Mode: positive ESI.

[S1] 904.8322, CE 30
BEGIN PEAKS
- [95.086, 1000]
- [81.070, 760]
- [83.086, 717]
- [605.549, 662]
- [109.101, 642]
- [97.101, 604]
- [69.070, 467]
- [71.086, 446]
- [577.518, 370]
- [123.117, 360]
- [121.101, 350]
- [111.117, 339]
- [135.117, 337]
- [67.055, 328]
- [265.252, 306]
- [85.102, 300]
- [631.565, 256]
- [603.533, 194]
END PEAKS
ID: Lipid: TG 54:2 (C57H106O6, [M+NH4]+). Sum composition; the individual chains are not resolved. Observed at 21.1 min.
Fragment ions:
67.055 = C5H7+
69.070 = C5H9+
71.086 = C5H11+
81.070 = C6H9+
83.086 = C6H11+
85.102 = C6H13+
95.086 = C7H11+
97.101 = C7H13+
109.101 = C8H13+
111.117 = C8H15+
121.101 = C9H13+
123.117 = C9H15+
135.117 = C10H15+
265.252 = C18H33O+
631.565 = C41H75O4+

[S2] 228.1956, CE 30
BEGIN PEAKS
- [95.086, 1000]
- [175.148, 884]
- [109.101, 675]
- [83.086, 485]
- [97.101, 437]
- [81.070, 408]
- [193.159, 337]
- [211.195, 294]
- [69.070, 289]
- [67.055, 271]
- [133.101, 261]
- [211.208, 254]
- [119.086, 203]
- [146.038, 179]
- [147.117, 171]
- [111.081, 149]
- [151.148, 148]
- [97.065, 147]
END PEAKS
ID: The ion is C13H26NO2+. Class: Fatty Acyls. (p = 1.00). Observed at 21.2 min.
Fragment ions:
67.055 = C5H7+
69.070 = C5H9+
81.070 = C6H9+
83.086 = C6H11+
95.086 = C7H11+
97.065 = C6H9O+
97.101 = C7H13+
109.101 = C8H13+
111.081 = C7H11O+
119.086 = C9H11+
133.101 = C10H13+ (C3H13NO2 lost)
147.117 = C11H15+ (C2H11NO2 lost)
151.148 = C11H19+ (C2H7NO2 lost)
175.148 = C13H19+ (2 H2O + NH3 lost)
193.159 = C13H21O+ (H2O + NH3 lost)

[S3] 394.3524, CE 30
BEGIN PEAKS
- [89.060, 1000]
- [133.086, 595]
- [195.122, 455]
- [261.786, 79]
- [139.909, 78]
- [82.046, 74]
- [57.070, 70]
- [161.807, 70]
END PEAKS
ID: Ion C21H48NO5+, likely [M+NH4]+ of C21H44O5; structure open. Class: Organooxygen compounds. (p = 0.95). Observed at 21.2 min.
Fragment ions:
57.070 = C4H9+
195.122 = C8H19O5+
Candidates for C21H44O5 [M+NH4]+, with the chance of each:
2-[2-[2-(2-tridecoxyethoxy)ethoxy]ethoxy]ethanol, CCCCCCCCCCCCCOCCOCCOCCOCCO 0.09
2-[2-[2-(2-tridecan-7-yloxyethoxy)ethoxy]ethoxy]ethanol, CCCCCCC(CCCCCC)OCCOCCOCCOCCO 0.06
CCCCCCCCCCCC(C)OCCOCCOCCOCCO (in silico) 0.04
something else 0.81

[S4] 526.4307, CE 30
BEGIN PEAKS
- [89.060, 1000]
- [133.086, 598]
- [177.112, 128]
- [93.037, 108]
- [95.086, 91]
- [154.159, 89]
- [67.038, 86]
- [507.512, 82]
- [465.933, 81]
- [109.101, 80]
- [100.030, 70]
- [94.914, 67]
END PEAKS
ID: Ion C27H60NO8+, likely [M+NH4]+ of C27H56O8; structure open. Class: Organooxygen compounds. (p = 0.91). Observed at 21.2 min.
Fragment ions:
95.086 = C7H11+
109.101 = C8H13+
154.159 = C10H20N+
Candidates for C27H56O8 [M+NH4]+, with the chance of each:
CCCCCCCCCCCCCOCCOCCOCCOCCOCCOCCOCCO 0.19
CCCCCCCCCCCC(C)OCCOCCOCCOCCOCCOCCOCCO (in silico) 0.10
something else 0.71

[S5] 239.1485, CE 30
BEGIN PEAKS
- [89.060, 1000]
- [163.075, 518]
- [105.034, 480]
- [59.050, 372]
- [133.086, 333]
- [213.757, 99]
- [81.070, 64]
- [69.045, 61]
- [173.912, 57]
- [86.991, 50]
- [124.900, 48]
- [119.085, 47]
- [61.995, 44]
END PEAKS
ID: The ion is C10H23O6+. Possibly formed in the source. (p = 0.97). Observed at 21.2 min.
Fragment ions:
59.050 = C3H7O+
81.070 = C6H9+
89.060 = C4H9O2+
105.034 = C7H5O+
119.085 = C9H11+
133.086 = C6H13O3+

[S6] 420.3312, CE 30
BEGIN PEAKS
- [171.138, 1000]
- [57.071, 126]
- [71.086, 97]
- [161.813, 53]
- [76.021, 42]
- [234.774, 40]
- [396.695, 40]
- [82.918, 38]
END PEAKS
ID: Ion C22H46NO6+, likely [M+NH4]+ of C22H42O6; structure open. (p = 0.93). Observed at 21.2 min.
Fragment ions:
57.071 = C4H9+
71.086 = C5H11+
171.138 = C10H19O2+
Candidates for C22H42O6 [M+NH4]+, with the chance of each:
Triethylene glycol bis(2-ethylhexanoate), CCCCC(CC)C(=O)OCCOCCOCCOC(=O)C(CC)CCCC 0.22
something else 0.78

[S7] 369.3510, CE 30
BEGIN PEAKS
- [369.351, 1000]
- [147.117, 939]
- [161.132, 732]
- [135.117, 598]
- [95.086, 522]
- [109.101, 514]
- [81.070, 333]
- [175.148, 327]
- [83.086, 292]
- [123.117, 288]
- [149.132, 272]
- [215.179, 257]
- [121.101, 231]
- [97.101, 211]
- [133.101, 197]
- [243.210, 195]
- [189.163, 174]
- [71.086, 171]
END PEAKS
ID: The ion is C27H45+. Class: Steroids and steroid derivatives. (p = 1.00). Observed at 21.2 min.
Fragment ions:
71.086 = C5H11+
81.070 = C6H9+
83.086 = C6H11+
95.086 = C7H11+
97.101 = C7H13+
109.101 = C8H13+
121.101 = C9H13+
123.117 = C9H15+
133.101 = C10H13+
135.117 = C10H15+
147.117 = C11H15+
149.132 = C11H17+
161.132 = C12H17+
175.148 = C13H19+
189.163 = C14H21+
215.179 = C16H23+
243.210 = C18H27+
369.351 = C27H45+ precursor

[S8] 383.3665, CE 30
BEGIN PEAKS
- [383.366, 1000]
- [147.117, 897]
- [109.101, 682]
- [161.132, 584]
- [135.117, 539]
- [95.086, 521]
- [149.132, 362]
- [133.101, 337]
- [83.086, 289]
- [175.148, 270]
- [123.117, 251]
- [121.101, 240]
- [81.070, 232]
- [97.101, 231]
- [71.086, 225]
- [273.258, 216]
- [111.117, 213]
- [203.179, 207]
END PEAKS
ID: The ion is C28H47+. Class: Steroids and steroid derivatives. (p = 1.00). Observed at 21.2 min.
Fragment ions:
71.086 = C5H11+
81.070 = C6H9+
83.086 = C6H11+
95.086 = C7H11+
97.101 = C7H13+
109.101 = C8H13+
111.117 = C8H15+
121.101 = C9H13+
123.117 = C9H15+
133.101 = C10H13+
135.117 = C10H15+
147.117 = C11H15+
149.132 = C11H17+
161.132 = C12H17+
175.148 = C13H19+
203.179 = C15H23+
273.258 = C20H33+
383.366 = C28H47+ precursor

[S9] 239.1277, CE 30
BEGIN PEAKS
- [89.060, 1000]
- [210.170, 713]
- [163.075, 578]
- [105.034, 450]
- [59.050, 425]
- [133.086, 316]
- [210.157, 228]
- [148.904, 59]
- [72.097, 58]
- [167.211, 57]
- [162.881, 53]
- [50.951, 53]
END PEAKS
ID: Ion C13H19O4+, likely [M+H]+ of C13H18O4; structure open. Class: Benzene and substituted derivatives. (p = 0.91). Observed at 21.2 min.
Fragment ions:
59.050 = C3H7O+
89.060 = C4H9O2+
105.034 = C7H5O+
133.086 = C6H13O3+
163.075 = C10H11O2+ (C3H8O2 lost)

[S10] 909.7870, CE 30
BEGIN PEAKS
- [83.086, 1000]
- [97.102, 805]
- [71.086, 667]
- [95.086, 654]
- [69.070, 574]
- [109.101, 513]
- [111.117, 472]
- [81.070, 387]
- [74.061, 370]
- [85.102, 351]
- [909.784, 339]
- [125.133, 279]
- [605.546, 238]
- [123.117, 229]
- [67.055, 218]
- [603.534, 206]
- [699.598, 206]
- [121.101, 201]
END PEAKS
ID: Ion formula probably C57H106NaO6+. Observed at 21.3 min.
Fragment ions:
67.055 = C5H7+
69.070 = C5H9+
71.086 = C5H11+
81.070 = C6H9+
83.086 = C6H11+
85.102 = C6H13+
95.086 = C7H11+
97.102 = C7H13+
109.101 = C8H13+
111.117 = C8H15+
121.101 = C9H13+
123.117 = C9H15+
125.133 = C9H17+
909.784 = C57H106NaO6+ precursor

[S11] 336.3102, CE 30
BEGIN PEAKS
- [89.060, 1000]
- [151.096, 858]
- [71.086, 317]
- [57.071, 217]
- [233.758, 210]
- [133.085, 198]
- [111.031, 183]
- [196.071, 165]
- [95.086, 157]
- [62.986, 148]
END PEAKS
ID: [M+NH4]+ of C18H38O4: Triethylene Glycol Monododecyl Ether, CCCCCCCCCCCCOCCOCCOCCO, or an isomer much like it. Class: Organooxygen compounds. (p = 0.93). Observed at 21.3 min.
Fragment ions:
57.071 = C4H9+
71.086 = C5H11+
95.086 = C7H11+
151.096 = C6H15O4+
Candidates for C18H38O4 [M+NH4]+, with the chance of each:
Triethylene Glycol Monododecyl Ether, CCCCCCCCCCCCOCCOCCOCCO 0.38
2-[2-[2-(10-methylundecoxy)ethoxy]ethoxy]ethanol, CC(C)CCCCCCCCCOCCOCCOCCO 0.03
something else 0.59

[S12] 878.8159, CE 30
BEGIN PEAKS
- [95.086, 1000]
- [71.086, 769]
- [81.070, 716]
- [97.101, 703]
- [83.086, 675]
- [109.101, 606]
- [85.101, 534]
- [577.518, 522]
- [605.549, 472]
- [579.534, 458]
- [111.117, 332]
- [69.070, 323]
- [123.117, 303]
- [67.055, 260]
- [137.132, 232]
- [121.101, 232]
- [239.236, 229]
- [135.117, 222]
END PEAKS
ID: Level 3: TG 52:1 | C55H104O6 | [M+NH4]+. Sum composition; the individual chains are not resolved. Observed at 21.3 min.
Fragment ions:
67.055 = C5H7+
69.070 = C5H9+
71.086 = C5H11+
81.070 = C6H9+
83.086 = C6H11+
85.101 = C6H13+
95.086 = C7H11+
97.101 = C7H13+
109.101 = C8H13+
111.117 = C8H15+
121.101 = C9H13+
123.117 = C9H15+
135.117 = C10H15+
137.132 = C10H17+
579.534 = C37H71O4+
605.549 = C39H73O4+

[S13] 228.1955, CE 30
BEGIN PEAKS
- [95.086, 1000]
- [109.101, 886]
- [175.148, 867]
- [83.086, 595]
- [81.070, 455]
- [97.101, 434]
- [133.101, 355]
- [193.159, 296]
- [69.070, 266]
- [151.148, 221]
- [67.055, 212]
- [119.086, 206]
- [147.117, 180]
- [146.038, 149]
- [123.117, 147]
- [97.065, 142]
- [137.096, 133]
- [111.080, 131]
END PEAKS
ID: The ion is C13H26NO2+. Class: Fatty Acyls. (p = 1.00). Observed at 21.3 min.
Fragment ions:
67.055 = C5H7+
69.070 = C5H9+
81.070 = C6H9+
83.086 = C6H11+
95.086 = C7H11+
97.065 = C6H9O+
97.101 = C7H13+
109.101 = C8H13+
111.080 = C7H11O+
119.086 = C9H11+
123.117 = C9H15+
133.101 = C10H13+ (C3H13NO2 lost)
147.117 = C11H15+ (C2H11NO2 lost)
151.148 = C11H19+ (C2H7NO2 lost)
175.148 = C13H19+ (2 H2O + NH3 lost)
193.159 = C13H21O+ (H2O + NH3 lost)

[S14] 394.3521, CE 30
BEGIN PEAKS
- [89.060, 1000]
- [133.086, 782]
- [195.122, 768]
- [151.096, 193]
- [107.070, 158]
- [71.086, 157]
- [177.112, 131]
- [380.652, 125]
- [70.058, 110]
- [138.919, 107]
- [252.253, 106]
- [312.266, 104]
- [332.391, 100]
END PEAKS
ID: Ion C21H48NO5+, likely [M+NH4]+ of C21H44O5; structure open. Class: Organooxygen compounds. (p = 0.96). Observed at 21.3 min.
Fragment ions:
71.086 = C5H11+
107.070 = C4H11O3+
151.096 = C6H15O4+
195.122 = C8H19O5+
Candidates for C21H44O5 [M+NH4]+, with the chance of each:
2-[2-[2-(2-tridecoxyethoxy)ethoxy]ethoxy]ethanol, CCCCCCCCCCCCCOCCOCCOCCOCCO 0.09
2-[2-[2-(2-tridecan-7-yloxyethoxy)ethoxy]ethoxy]ethanol, CCCCCCC(CCCCCC)OCCOCCOCCOCCO 0.06
CCCCCCCCCCCC(C)OCCOCCOCCOCCO (in silico) 0.04
something else 0.81

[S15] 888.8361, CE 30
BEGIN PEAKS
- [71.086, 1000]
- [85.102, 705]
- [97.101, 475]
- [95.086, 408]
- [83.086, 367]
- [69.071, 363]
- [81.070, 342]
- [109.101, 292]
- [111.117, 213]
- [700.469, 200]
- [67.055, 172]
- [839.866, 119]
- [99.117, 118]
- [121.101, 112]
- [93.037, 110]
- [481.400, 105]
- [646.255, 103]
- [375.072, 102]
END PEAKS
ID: Ion formula probably C57H110NO5+. Observed at 21.4 min.
Fragment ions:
67.055 = C5H7+
69.071 = C5H9+
71.086 = C5H11+
81.070 = C6H9+
83.086 = C6H11+
85.102 = C6H13+
95.086 = C7H11+
97.101 = C7H13+
99.117 = C7H15+
109.101 = C8H13+
111.117 = C8H15+
121.101 = C9H13+

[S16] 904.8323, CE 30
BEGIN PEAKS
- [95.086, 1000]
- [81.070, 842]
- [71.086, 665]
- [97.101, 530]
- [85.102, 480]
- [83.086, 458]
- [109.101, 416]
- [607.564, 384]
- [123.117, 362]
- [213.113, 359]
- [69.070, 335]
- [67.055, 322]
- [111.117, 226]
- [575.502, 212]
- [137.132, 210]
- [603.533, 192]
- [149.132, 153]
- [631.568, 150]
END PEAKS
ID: [M+NH4]+ of TG 54:2, C57H106O6 (rule-based lipid annotation). Only the total of carbons and double bonds is known. Observed at 21.4 min.
Fragment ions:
67.055 = C5H7+
69.070 = C5H9+
71.086 = C5H11+
81.070 = C6H9+
83.086 = C6H11+
85.102 = C6H13+
95.086 = C7H11+
97.101 = C7H13+
109.101 = C8H13+
111.117 = C8H15+
123.117 = C9H15+
137.132 = C10H17+
149.132 = C11H17+
213.113 = C11H17O4+
575.502 = C37H67O4+
631.568 = C41H75O4+

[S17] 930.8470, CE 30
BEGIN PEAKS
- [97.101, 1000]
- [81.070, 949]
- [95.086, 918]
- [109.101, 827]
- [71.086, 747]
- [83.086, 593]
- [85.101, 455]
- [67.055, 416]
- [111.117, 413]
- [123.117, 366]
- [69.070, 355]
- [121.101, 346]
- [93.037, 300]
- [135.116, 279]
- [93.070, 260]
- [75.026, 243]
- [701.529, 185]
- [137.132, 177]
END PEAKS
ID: Ion formula probably C59H112NO6+. Observed at 21.4 min.
Fragment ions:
67.055 = C5H7+
69.070 = C5H9+
71.086 = C5H11+
81.070 = C6H9+
83.086 = C6H11+
85.101 = C6H13+
93.070 = C7H9+
95.086 = C7H11+
97.101 = C7H13+
109.101 = C8H13+
111.117 = C8H15+
121.101 = C9H13+
123.117 = C9H15+
135.116 = C10H15+
137.132 = C10H17+

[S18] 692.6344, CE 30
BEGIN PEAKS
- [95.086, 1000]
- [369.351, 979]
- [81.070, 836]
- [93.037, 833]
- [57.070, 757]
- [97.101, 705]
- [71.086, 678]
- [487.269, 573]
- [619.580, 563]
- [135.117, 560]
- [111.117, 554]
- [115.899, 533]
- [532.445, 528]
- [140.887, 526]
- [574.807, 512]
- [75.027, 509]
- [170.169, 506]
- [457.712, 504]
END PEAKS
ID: CE 20:3, C47H78O2, [M+NH4]+; cholesteryl ester by its class-specific fragments. Double-bond position and branching are not determined. Observed at 21.5 min.
Fragment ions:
57.070 = C4H9+
71.086 = C5H11+
81.070 = C6H9+
95.086 = C7H11+
97.101 = C7H13+
111.117 = C8H15+
135.117 = C10H15+
619.580 = C44H75O+ (C3H7NO lost)

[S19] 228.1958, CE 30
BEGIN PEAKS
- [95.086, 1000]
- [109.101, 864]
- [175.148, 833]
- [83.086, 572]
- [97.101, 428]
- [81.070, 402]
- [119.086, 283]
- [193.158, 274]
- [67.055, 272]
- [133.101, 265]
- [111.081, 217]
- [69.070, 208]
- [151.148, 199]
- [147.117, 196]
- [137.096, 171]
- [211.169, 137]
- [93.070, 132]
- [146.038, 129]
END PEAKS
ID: The ion is C13H26NO2+. Class: Fatty Acyls. (p = 1.00). Observed at 21.5 min.
Fragment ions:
67.055 = C5H7+
69.070 = C5H9+
81.070 = C6H9+
83.086 = C6H11+
93.070 = C7H9+
95.086 = C7H11+
97.101 = C7H13+
109.101 = C8H13+
111.081 = C7H11O+
119.086 = C9H11+
133.101 = C10H13+ (C3H13NO2 lost)
147.117 = C11H15+ (C2H11NO2 lost)
151.148 = C11H19+ (C2H7NO2 lost)
175.148 = C13H19+ (2 H2O + NH3 lost)
193.158 = C13H21O+ (H2O + NH3 lost)
211.169 = C13H23O2+ (NH3 lost)

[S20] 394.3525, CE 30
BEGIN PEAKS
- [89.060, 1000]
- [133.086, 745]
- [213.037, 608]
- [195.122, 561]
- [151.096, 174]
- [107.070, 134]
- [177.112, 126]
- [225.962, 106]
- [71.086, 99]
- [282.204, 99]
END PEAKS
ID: Ion C21H48NO5+, likely [M+NH4]+ of C21H44O5; structure open. Class: Organooxygen compounds. (p = 0.95). Observed at 21.5 min.
Fragment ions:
71.086 = C5H11+
107.070 = C4H11O3+
151.096 = C6H15O4+
195.122 = C8H19O5+
Candidates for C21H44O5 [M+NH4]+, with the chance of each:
2-[2-[2-(2-tridecoxyethoxy)ethoxy]ethoxy]ethanol, CCCCCCCCCCCCCOCCOCCOCCOCCO 0.09
2-[2-[2-(2-tridecan-7-yloxyethoxy)ethoxy]ethoxy]ethanol, CCCCCCC(CCCCCC)OCCOCCOCCOCCO 0.06
CCCCCCCCCCCC(C)OCCOCCOCCOCCO (in silico) 0.04
something else 0.81

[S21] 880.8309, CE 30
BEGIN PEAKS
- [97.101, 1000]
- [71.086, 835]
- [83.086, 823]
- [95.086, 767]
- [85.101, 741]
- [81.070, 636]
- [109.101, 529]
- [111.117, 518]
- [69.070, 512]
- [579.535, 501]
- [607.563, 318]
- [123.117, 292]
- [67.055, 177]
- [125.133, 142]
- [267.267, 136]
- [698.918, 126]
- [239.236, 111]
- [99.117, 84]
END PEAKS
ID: triacylglycerol; TG 52:0; C55H106O6; [M+NH4]+. Only the total of carbons and double bonds is known. Observed at 21.5 min.
Fragment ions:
67.055 = C5H7+
69.070 = C5H9+
71.086 = C5H11+
81.070 = C6H9+
83.086 = C6H11+
85.101 = C6H13+
95.086 = C7H11+
97.101 = C7H13+
99.117 = C7H15+
109.101 = C8H13+
111.117 = C8H15+
123.117 = C9H15+
125.133 = C9H17+
239.236 = C16H31O+
579.535 = C37H71O4+

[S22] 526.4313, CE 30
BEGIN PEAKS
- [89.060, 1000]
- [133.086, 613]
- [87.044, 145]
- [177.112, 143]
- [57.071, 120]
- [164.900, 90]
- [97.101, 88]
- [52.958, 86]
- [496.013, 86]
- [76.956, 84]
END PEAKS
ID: Ion C27H60NO8+, likely [M+NH4]+ of C27H56O8; structure open. Class: Organooxygen compounds. (p = 0.93). Observed at 21.5 min.
Fragment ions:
57.071 = C4H9+
87.044 = C4H7O2+
97.101 = C7H13+
Candidates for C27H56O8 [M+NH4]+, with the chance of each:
CCCCCCCCCCCCCOCCOCCOCCOCCOCCOCCOCCO 0.19
CCCCCCCCCCCC(C)OCCOCCOCCOCCOCCOCCOCCO (in silico) 0.10
something else 0.71

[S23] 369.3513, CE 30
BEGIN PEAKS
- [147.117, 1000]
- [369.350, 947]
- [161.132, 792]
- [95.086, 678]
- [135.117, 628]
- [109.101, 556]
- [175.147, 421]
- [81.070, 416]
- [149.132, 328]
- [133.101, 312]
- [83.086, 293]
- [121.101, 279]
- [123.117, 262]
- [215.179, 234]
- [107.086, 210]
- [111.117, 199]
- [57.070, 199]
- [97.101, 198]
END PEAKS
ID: The ion is C27H45+. Class: Steroids and steroid derivatives. (p = 1.00). Observed at 21.6 min.
Fragment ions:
57.070 = C4H9+
81.070 = C6H9+
83.086 = C6H11+
95.086 = C7H11+
97.101 = C7H13+
107.086 = C8H11+
109.101 = C8H13+
111.117 = C8H15+
121.101 = C9H13+
123.117 = C9H15+
133.101 = C10H13+
135.117 = C10H15+
147.117 = C11H15+
149.132 = C11H17+
161.132 = C12H17+
175.147 = C13H19+
215.179 = C16H23+
369.350 = C27H45+ precursor

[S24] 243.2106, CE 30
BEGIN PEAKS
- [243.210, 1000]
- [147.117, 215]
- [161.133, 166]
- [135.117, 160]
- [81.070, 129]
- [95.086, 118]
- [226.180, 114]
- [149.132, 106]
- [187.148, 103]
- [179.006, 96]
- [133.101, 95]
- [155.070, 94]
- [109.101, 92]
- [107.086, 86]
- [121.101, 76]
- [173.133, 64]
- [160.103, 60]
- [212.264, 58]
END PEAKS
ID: The ion is C18H27+. (p = 0.94). Observed at 21.6 min.
Fragment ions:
81.070 = C6H9+
95.086 = C7H11+
107.086 = C8H11+
109.101 = C8H13+
121.101 = C9H13+
133.101 = C10H13+
135.117 = C10H15+
147.117 = C11H15+ (C7H12 lost)
149.132 = C11H17+ (C7H10 lost)
161.133 = C12H17+ (C6H10 lost)
173.133 = C13H17+ (C5H10 lost)
187.148 = C14H19+ (C4H8 lost)
243.210 = C18H27+ precursor
Candidates, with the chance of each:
CC12CCC3C4CCC(O)CC4CCC3C1CCC2O as [M+H-2H2O]+ 0.11
CC12CC=C3C4=C(CCCC4)CCC3C1CCC2 as [M+H]+ 0.06
CC12CCCC1C1CCC3(O)CCCCC3=C1CC2 as [M+H-H2O]+ 0.05
something else 0.78

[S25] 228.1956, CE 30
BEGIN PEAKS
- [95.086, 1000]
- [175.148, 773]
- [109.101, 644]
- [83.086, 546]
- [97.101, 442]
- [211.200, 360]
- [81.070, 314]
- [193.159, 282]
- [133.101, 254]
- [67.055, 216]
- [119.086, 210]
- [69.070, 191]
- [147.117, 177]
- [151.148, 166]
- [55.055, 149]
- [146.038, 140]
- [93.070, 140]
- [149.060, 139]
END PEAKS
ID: The ion is C13H26NO2+. Class: Fatty Acyls. (p = 1.00). Observed at 21.7 min.
Fragment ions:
55.055 = C4H7+
67.055 = C5H7+
69.070 = C5H9+
81.070 = C6H9+
83.086 = C6H11+
93.070 = C7H9+
95.086 = C7H11+
97.101 = C7H13+
109.101 = C8H13+
119.086 = C9H11+
133.101 = C10H13+ (C3H13NO2 lost)
147.117 = C11H15+ (C2H11NO2 lost)
151.148 = C11H19+ (C2H7NO2 lost)
175.148 = C13H19+ (2 H2O + NH3 lost)
193.159 = C13H21O+ (H2O + NH3 lost)

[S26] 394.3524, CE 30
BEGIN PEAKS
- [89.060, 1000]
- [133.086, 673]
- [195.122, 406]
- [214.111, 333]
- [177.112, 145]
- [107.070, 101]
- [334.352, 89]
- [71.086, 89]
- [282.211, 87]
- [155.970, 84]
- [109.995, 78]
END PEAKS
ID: Ion C21H48NO5+, likely [M+NH4]+ of C21H44O5; structure open. Class: Organooxygen compounds. (p = 0.94). Observed at 21.7 min.
Fragment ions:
71.086 = C5H11+
107.070 = C4H11O3+
195.122 = C8H19O5+
Candidates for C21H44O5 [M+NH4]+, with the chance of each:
2-[2-[2-(2-tridecoxyethoxy)ethoxy]ethoxy]ethanol, CCCCCCCCCCCCCOCCOCCOCCOCCO 0.09
2-[2-[2-(2-tridecan-7-yloxyethoxy)ethoxy]ethoxy]ethanol, CCCCCCC(CCCCCC)OCCOCCOCCOCCO 0.06
CCCCCCCCCCCC(C)OCCOCCOCCOCCO (in silico) 0.04
something else 0.81

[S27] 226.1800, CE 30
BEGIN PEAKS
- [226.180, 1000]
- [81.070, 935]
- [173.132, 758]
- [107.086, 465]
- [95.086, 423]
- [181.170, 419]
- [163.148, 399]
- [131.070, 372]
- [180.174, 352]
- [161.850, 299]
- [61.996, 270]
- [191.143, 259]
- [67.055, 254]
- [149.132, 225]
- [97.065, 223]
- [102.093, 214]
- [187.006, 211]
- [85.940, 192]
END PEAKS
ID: The ion is C13H24NO2+. (p = 0.98). Observed at 21.7 min.
Fragment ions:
67.055 = C5H7+
81.070 = C6H9+
95.086 = C7H11+
97.065 = C6H9O+
107.086 = C8H11+
149.132 = C11H17+ (C2H7NO2 lost)
163.148 = C12H19+ (CH5NO2 lost)
173.132 = C13H17+ (2 H2O + NH3 lost)
180.174 = C12H22N+ (CH2O2 lost)
191.143 = C13H19O+ (H2O + NH3 lost)
226.180 = C13H24NO2+ precursor

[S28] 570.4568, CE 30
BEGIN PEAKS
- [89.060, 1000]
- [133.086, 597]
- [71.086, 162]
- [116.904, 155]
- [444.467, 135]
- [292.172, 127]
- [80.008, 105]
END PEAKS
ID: Ion C29H64NO9+, likely [M+NH4]+ of C29H60O9; structure open. Class: Organooxygen compounds. (p = 0.96). Observed at 21.7 min.
Fragment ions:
71.086 = C5H11+
89.060 = C4H9O2+
133.086 = C6H13O3+
Candidates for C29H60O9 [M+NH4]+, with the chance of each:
CCCCCCCCCCCCCOCCOCCOCCOCCOCCOCCOCCOCCO 0.22
CCCCCCCCCCCCOCC(C)OCCOCCOCCOCCOCCOCCOCCO 0.03
CC(C)CCCCCCCCCCOCCOCCOCCOCCOCCOCCOCCOCCO 0.03
something else 0.72

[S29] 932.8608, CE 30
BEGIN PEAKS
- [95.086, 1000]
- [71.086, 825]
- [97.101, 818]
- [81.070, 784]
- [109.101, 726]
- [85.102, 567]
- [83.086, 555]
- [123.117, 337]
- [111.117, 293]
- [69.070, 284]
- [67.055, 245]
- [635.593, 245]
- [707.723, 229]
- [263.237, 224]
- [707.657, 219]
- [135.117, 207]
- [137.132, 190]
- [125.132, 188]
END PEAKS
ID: Ion C59H114NO6+, likely [M+NH4]+ of C59H110O6; structure open. Class: Glycerolipids. (p = 0.95). Observed at 21.8 min.
Fragment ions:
67.055 = C5H7+
69.070 = C5H9+
71.086 = C5H11+
81.070 = C6H9+
83.086 = C6H11+
85.102 = C6H13+
95.086 = C7H11+
97.101 = C7H13+
109.101 = C8H13+
111.117 = C8H15+
123.117 = C9H15+
125.132 = C9H17+
135.117 = C10H15+
137.132 = C10H17+
263.237 = C18H31O+
707.657 = C45H87O5+

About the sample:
Acquired on: Thermo Q Exactive HF-X Orbitrap
Run details: run type: pooled QC; method: reversed phase C30, polarity switching; sec fraction: QC Pool; chromatography: Reversed phase; Thermo Accucore C30 (150 x 2.1 mm, 2.6 µm); sample source: Plasma VLDL Fraction
Study: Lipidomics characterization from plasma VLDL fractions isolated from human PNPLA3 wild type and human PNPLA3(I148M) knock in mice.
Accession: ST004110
